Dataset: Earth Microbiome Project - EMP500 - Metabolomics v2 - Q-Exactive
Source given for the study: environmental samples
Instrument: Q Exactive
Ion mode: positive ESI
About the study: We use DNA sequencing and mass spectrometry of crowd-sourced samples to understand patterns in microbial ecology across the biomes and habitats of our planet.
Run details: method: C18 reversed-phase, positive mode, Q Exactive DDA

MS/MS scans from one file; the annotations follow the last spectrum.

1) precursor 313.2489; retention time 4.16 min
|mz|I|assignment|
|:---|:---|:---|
|55.0547|0.02|C4H7+|
|67.0546|0.03|C5H7+|
|72.0818|0.02|C4H10N+|
|79.0548|0.03|C6H7+|
|81.0702|0.03|C6H9+|
|83.0857|0.02|C6H11+|
|86.0966|0.02|C5H12N+|
|91.9327|0.02||
|97.1012|0.08|C7H13+|
|100.1118|0.03|C6H14N+|
|105.0698|0.02|C8H9+|
|107.0855|0.03|C8H11+|
|109.0645|0.03|C7H9O+|
|109.1014|0.03|C8H13+|
|113.0960|0.03|C7H13O+|
|117.0703|0.02|C9H9+|
|120.0811|0.04|C8H10N+|
|121.1016|0.03|C9H13+|
|123.0803|0.03|C8H11O+|
|123.1168|0.02|C9H15+|
|123.8916|0.02||
|125.0966|0.11|C8H13O+|
|127.1232|0.14|C7H15N2+|
|141.0706|0.02|C11H9+|
|155.1064|0.05|C9H15O2+|
|185.1287|0.03|C9H17N2O2+|
|189.1125|0.07||
|223.2062|0.03|C15H27O+ loss of C2H6N2O2|
|233.1887|0.03||
|251.2009|0.11|C16H27O2+ loss of CH6N2O|
|272.7247|0.02||
|295.2379|0.03|C17H31N2O2+ loss of H2O|
|313.2488|1.00|C17H33N2O3+ (precursor)|
2) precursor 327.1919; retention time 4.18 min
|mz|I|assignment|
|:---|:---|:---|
|57.0704|0.22|C4H9+|
|68.9222|0.04||
|74.0605|0.10|C3H8NO+|
|85.0651|0.08|C5H9O+|
|86.0965|1.00|C5H12N+|
|116.0707|0.25|C5H10NO2+|
|130.0499|0.19|C5H8NO3+|
|198.1495|0.09|C11H20NO2+|
|209.0785|0.16||
|215.1398|0.12|C10H19N2O3+|
|270.9101|0.05||
|299.1971|0.07|C15H27N2O4+ loss of CO|
3) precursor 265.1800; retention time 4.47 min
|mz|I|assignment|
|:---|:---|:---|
|55.0548|0.18|C4H7+|
|67.0546|0.20|C5H7+|
|69.0702|0.13|C5H9+|
|71.0494|0.12|C4H7O+|
|79.0546|0.16|C6H7+|
|81.0702|0.27|C6H9+|
|83.0493|0.14|C5H7O+|
|83.0857|0.17|C6H11+|
|91.0543|0.14|C7H7+|
|93.0700|0.42|C7H9+|
|95.0492|0.76|C6H7O+|
|95.0857|0.28|C7H11+|
|97.1012|0.11|C7H13+|
|105.0700|0.16|C8H9+|
|107.0857|0.21|C8H11+|
|109.0647|0.16|C7H9O+|
|109.1012|0.15|C8H13+|
|119.0854|0.18|C9H11+|
|121.0650|0.41|C8H9O+|
|121.1013|0.17|C9H13+|
|123.0805|0.30|C8H11O+|
|125.0963|0.12|C8H13O+|
|131.0857|0.14|C10H11+|
|133.1011|0.17|C10H13+|
|135.0804|0.40|C9H11O+|
|135.1166|0.13|C10H15+|
|137.0961|0.17|C9H13O+|
|145.1015|0.19|C11H13+|
|149.0964|0.13|C10H13O+|
|159.1168|0.16|C12H15+|
|163.1122|0.25|C11H15O+|
|201.1637|0.21||
|223.1330|0.23|C13H19O3+ loss of C3H6|
|229.1587|0.12||
|247.1693|0.69|C16H23O2+ loss of H2O|
|265.1799|1.00|C16H25O3+ (precursor)|
4) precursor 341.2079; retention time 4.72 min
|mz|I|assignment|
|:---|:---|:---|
|57.0704|0.05|C4H9+|
|70.0655|0.21|C4H8N+|
|85.0651|0.02||
|86.0966|0.22|C5H12N+|
|116.0707|1.00|C5H10NO2+|
|198.1492|0.10|C11H20NO2+|
5) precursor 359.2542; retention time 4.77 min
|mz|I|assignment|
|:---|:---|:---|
|71.0861|0.04|C5H11+|
|84.0446|0.20|C4H6NO+|
|88.1122|0.49|C5H14N+|
|95.0495|0.02||
|98.0601|0.32|C5H8NO+|
|130.0499|0.23|C5H8NO3+|
|154.1228|1.00|C9H16NO+|
|171.1493|0.17|C9H19N2O+|
|199.1444|0.11|C10H19N2O2+|
|200.1281|0.22|C10H18NO3+|
|217.1546|0.28|C10H21N2O3+|
|313.2489|0.06|C17H33N2O3+ loss of CH2O2|
|341.2440|0.03||
|359.2556|0.10|C18H35N2O5+ (precursor)|
6) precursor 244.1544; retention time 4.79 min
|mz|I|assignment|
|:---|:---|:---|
|57.0705|0.42|C4H9+|
|58.0094|0.03||
|85.0230|0.04||
|85.0650|0.10|C5H9O+|
|86.0966|1.00|C5H12N+|
|132.1021|0.18|C6H14NO2+|
|185.1464|0.04||
|198.1489|0.10|C11H20NO2+ loss of CH2O2|
7) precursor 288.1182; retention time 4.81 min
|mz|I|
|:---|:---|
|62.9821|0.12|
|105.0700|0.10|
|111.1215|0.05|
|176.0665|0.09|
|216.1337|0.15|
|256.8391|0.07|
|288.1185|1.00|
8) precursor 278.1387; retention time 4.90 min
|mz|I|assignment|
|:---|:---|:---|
|57.0704|0.25|C4H9+|
|67.0547|0.05|C5H7+|
|79.0544|0.05|C6H7+|
|81.0702|0.06|C6H9+|
|85.0650|0.14|C5H9O+|
|91.0544|0.12|C7H7+|
|105.0700|0.11|C8H9+|
|117.0702|0.10|C9H9+|
|120.0808|1.00|C8H10N+|
|133.9243|0.03||
|166.0863|0.29|C9H12NO2+|
|191.0858|0.04||
|214.9509|0.04||
|232.1330|0.05|C14H18NO2+ loss of CH2O2|
|233.1327|0.08||
9) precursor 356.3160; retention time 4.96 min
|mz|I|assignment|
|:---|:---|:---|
|86.0601|0.05|C4H8NO+|
|98.0602|0.08|C5H8NO+|
|98.0964|0.04||
|112.0757|0.03||
|113.0793|0.03||
|124.0759|0.08|C7H10NO+|
|125.0796|0.04||
|128.1434|0.09|C8H18N+|
|136.0619|0.03||
|146.1048|0.03||
|159.1164|0.07|C12H15+|
|160.1201|0.07||
|184.2060|1.00|C12H26N+|
|185.1320|0.08|C14H17+|
|186.1358|0.10||
|242.2119|0.34|C14H28NO2+|
|271.1887|0.10||
|356.3168|0.23|C21H42NO3+ (precursor)|
10) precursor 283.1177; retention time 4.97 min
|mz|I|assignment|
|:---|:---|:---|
|55.0548|0.05|C4H7+|
|65.9802|0.04||
|67.0546|0.07|C5H7+|
|81.0701|0.14|C6H9+|
|85.0287|0.07|C4H5O2+|
|91.0547|0.06|C7H7+|
|95.0858|0.07|C7H11+|
|105.0697|0.04|C8H9+|
|109.0655|0.05|C7H9O+|
|119.0492|1.00|C8H7O+|
|123.0804|0.11|C8H11O+|
|127.0754|0.23|C7H11O2+|
|133.1012|0.06|C10H13+|
|149.0968|0.06|C10H13O+|
|209.1342|0.07||
|237.1631|0.07||
11) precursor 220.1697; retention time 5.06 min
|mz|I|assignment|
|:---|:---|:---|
|71.0859|0.10|C5H11+|
|79.0546|0.02||
|99.0805|0.07|C6H11O+|
|103.0541|0.01||
|105.0700|1.00|C8H9+|
|116.1071|0.02||
|122.0965|0.73|C8H12N+ loss of C6H10O|
|220.1697|0.22|C14H22NO+ (precursor)|
12) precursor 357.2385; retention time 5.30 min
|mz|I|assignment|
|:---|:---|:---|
|57.0705|0.06|C4H9+|
|69.0704|0.01||
|85.0649|0.03||
|86.0966|1.00|C5H12N+|
|132.1020|0.47|C6H14NO2+|
|137.0458|0.01||
|170.1543|0.01||
|198.1489|0.17|C11H20NO2+|
|339.1924|0.01||
13) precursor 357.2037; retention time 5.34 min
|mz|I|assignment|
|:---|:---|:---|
|57.0703|0.04||
|85.0648|0.05|C5H9O+|
|86.0966|1.00|C5H12N+|
|132.1020|0.45|C6H14NO2+|
|137.0458|0.04|C5H5N4O+|
|170.1547|0.01||
|198.1490|0.11|C11H20NO2+|
|201.1676|0.01||
|339.1933|0.08|C18H23N6O+ loss of H2O|
|357.2033|0.28|C18H25N6O2+ (precursor)|
14) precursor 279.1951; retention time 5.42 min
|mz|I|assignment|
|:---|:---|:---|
|55.0548|0.05|C4H7+|
|67.0546|0.23|C5H7+|
|69.0338|0.04|C4H5O+|
|69.0703|0.09|C5H9+|
|71.0496|0.07|C4H7O+|
|71.0859|0.05|C5H11+|
|79.0544|0.07|C6H7+|
|81.0701|0.35|C6H9+|
|83.0857|0.05|C6H11+|
|93.0700|0.15|C7H9+|
|95.0495|0.04|C6H7O+|
|95.0856|0.35|C7H11+|
|97.1013|0.05|C7H13+|
|105.0700|0.06|C8H9+|
|107.0858|0.12|C8H11+|
|109.1014|0.18|C8H13+|
|119.0856|0.09|C9H11+|
|121.1014|0.17|C9H13+|
|123.1173|0.10|C9H15+|
|133.1014|0.06|C10H13+|
|135.0804|0.07|C9H11O+|
|135.1168|0.13|C10H15+|
|137.0962|1.00|C9H13O+|
|137.1324|0.05||
|145.1012|0.05|C11H13+|
|147.1170|0.06|C11H15+|
|149.0962|0.04|C10H13O+|
|159.1174|0.05||
|163.1117|0.05|C11H15O+|
|173.1330|0.05||
|219.2112|0.17||
|233.1899|0.04||
|243.2114|0.05||
|261.1857|0.15|C17H25O2+ loss of H2O|
|261.2208|0.07||
|279.1953|0.67|C17H27O3+ (precursor)|
15) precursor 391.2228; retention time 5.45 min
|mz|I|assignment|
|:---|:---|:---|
|57.0704|0.06|C4H9+|
|69.0701|0.02||
|71.0865|0.02||
|79.0547|0.01||
|85.0650|0.05|C5H9O+|
|86.0966|0.53|C5H12N+|
|113.8876|0.01||
|120.0809|1.00|C8H10N+|
|132.1022|0.15|C6H14NO2+|
|142.1262|0.01||
|149.0241|0.03||
|149.0596|0.02||
|166.0865|0.47|C9H12NO2+|
|198.1488|0.10|C11H20NO2+|
|232.1335|0.03||
|234.9369|0.01||
|275.8564|0.01||
|353.8567|0.01||
16) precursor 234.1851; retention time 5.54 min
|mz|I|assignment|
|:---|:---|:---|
|56.9991|0.02||
|57.0704|0.04||
|67.0547|0.02||
|69.9600|0.02||
|71.0498|0.02||
|79.0545|0.04||
|85.0645|0.03||
|85.1014|0.10|C6H13+|
|91.0544|0.02||
|93.0699|0.03||
|94.0729|0.03||
|96.0890|0.03||
|104.1114|0.02||
|105.0700|1.00|C8H9+|
|108.0886|0.02||
|113.0963|0.03||
|122.0967|0.70|C8H12N+|
|134.1044|0.03||
|136.1202|0.05||
|146.1043|0.03||
|174.1365|0.04||
|216.1833|0.12||
|234.1883|0.39|C15H24NO+ (precursor)|
17) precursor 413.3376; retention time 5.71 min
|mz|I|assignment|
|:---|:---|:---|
|57.0562|0.03||
|57.0702|0.03||
|61.9132|0.04||
|70.0656|0.32|C4H8N+|
|81.0701|0.06|C6H9+|
|91.8649|0.04||
|93.0699|0.04|C7H9+|
|115.0867|1.00|C5H11N2O+|
|116.0707|0.12|C5H10NO2+|
|152.0270|0.04||
|157.1010|0.04|C12H13+|
|377.3148|0.06||
|395.3291|0.06||
|413.3371|0.05|C23H45N2O4+ (precursor)|
18) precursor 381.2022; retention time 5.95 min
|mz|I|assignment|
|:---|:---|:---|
|63.9083|0.03||
|77.9826|0.03||
|81.0334|0.03|C5H5O+|
|81.0703|0.04|C6H9+|
|95.0494|0.06|C6H7O+|
|95.0856|0.05|C7H11+|
|105.0705|0.05|C8H9+|
|109.1009|0.04|C8H13+|
|111.8840|0.03||
|118.0660|0.03|C8H8N+|
|119.0854|0.05|C9H11+|
|131.0859|0.07|C10H11+|
|137.0597|0.10|C8H9O2+|
|145.1012|0.04|C11H13+|
|147.0807|0.05|C10H11O+|
|157.1012|0.07|C12H13+|
|173.0964|0.04|C12H13O+|
|177.1275|0.04|C12H17O+|
|179.1062|0.05|C11H15O2+|
|180.0409|0.04||
|195.1182|0.04||
|241.0814|0.07|C10H13N2O5+|
|249.1058|0.03||
|267.0986|0.09|C12H15N2O5+|
|281.1120|0.04||
|301.2170|0.06||
|348.2685|0.04||
|363.1911|0.08|C19H27N2O5+ loss of H2O|
|363.2565|0.04||
|381.2023|1.00|C19H29N2O6+ (precursor)|

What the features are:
1 (313.2489): Tentative composition C17H33N2O3+. Estimated probability 0.73.
2 (327.1919): Tentative composition C16H27N2O5+. Estimated probability 0.77.
3 (265.1800): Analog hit: FA 18:3;O2 | [M+H-H2O]+ | delta -28.0313 | -C2H4. Ion formula C16H25O3+. The formula is firmer than the structure.
4 (341.2079): Ion C17H29N2O5+, likely [M+H]+ of C17H28N2O5; structure open. Class: Carboxylic acids and derivatives.
Ranked candidates for C17H28N2O5 [M+H]+: CCC(C)C(=O)C(=O)NC(C(=O)N1CCCC1C(=O)O)C(C)CC (in silico), p=0.08; CCC(C)C(NC(=O)C(=O)CC(C)C)C(=O)N1CCCC1C(=O)O (in silico), p=0.03; not listed, p=0.89
5 (359.2542): Ion C18H35N2O5+, likely [M+H]+ of C18H34N2O5; structure open. Class: Carboxylic acids and derivatives. Estimated probability 0.95.
6 (244.1544): Composition C12H22NO4+; not identified further. Class: Carboxylic acids and derivatives.
7 (288.1182): No annotation.
8 (278.1387): Ion C15H20NO4+, likely [M+H]+ of C15H19NO4; structure open. Class: Carboxylic acids and derivatives. Estimated probability 0.96.
Ranked candidates for C15H19NO4 [M+H]+: CC(C)CC(=O)C(=O)NC(Cc1ccccc1)C(=O)O (in silico), p=0.15; CCC(C)C(=O)C(=O)NC(Cc1ccccc1)C(=O)O (in silico), p=0.03; not listed, p=0.82
9 (356.3160): Composition C21H42NO3+; not identified further. Estimated probability 0.92.
10 (283.1177): Ion C14H19O6+, likely [M+H]+ of C14H18O6; structure open.
11 (220.1697): Ion C14H22NO+, likely [M+H]+ of C14H21NO; structure open. Class: Fatty Acyls. Estimated probability 1.00.
Ranked candidates for C14H21NO [M+H]+: 3-methyl-N-(2-phenylethyl)pentanamide, CCC(C)CC(=O)NCCc1ccccc1, p=0.13; Phenylethylamide 219.2, CCCCCC(=O)NCCc1ccccc1, p=0.09; not listed, p=0.78
12 (357.2385): Ion C18H33N2O5+, likely [M+H]+ of C18H32N2O5; structure open. Class: Carboxylic acids and derivatives. Estimated probability 0.99.
13 (357.2037): C18H25N6O2+ fits the precursor and fragments; [M+H]+ of C18H24N6O2. Structure not assigned.
14 (279.1951): Level 3: related to FA 18:4, with +O -CH2 (+1.9793 Da). So [M+H]+ of C17H26O3. Treat the relationship as a lead only.
15 (391.2228): Ion C21H31N2O5+, likely [M+H]+ of C21H30N2O5; structure open. Class: Carboxylic acids and derivatives. Estimated probability 0.99.
Ranked candidates for C21H30N2O5 [M+H]+: CC(C)CC(=O)C(=O)NC(CC(C)C)C(=O)NC(Cc1ccccc1)C(=O)O (in silico), p=0.09; CCC(C)C(=O)C(=O)NC(CC(C)C)C(=O)NC(Cc1ccccc1)C(=O)O (in silico), p=0.03; not listed, p=0.88
16 (234.1851): Ion C15H24NO+, likely [M+H]+ of C15H23NO; structure open. Class: Fatty Acyls.
Ranked candidates for C15H23NO [M+H]+: N-(2-phenylethyl)heptanamide, CCCCCCC(=O)NCCc1ccccc1 (in silico), p=0.11; not listed, p=0.89
17 (413.3376): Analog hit: FA 16:1 amide of ornithine | [M+H]+ | delta +44.0262 | +C2H4O. Likely C23H44N2O4, observed as [M+H]+. Treat the relationship as a lead only.
18 (381.2022): Tentative composition C19H29N2O6+.
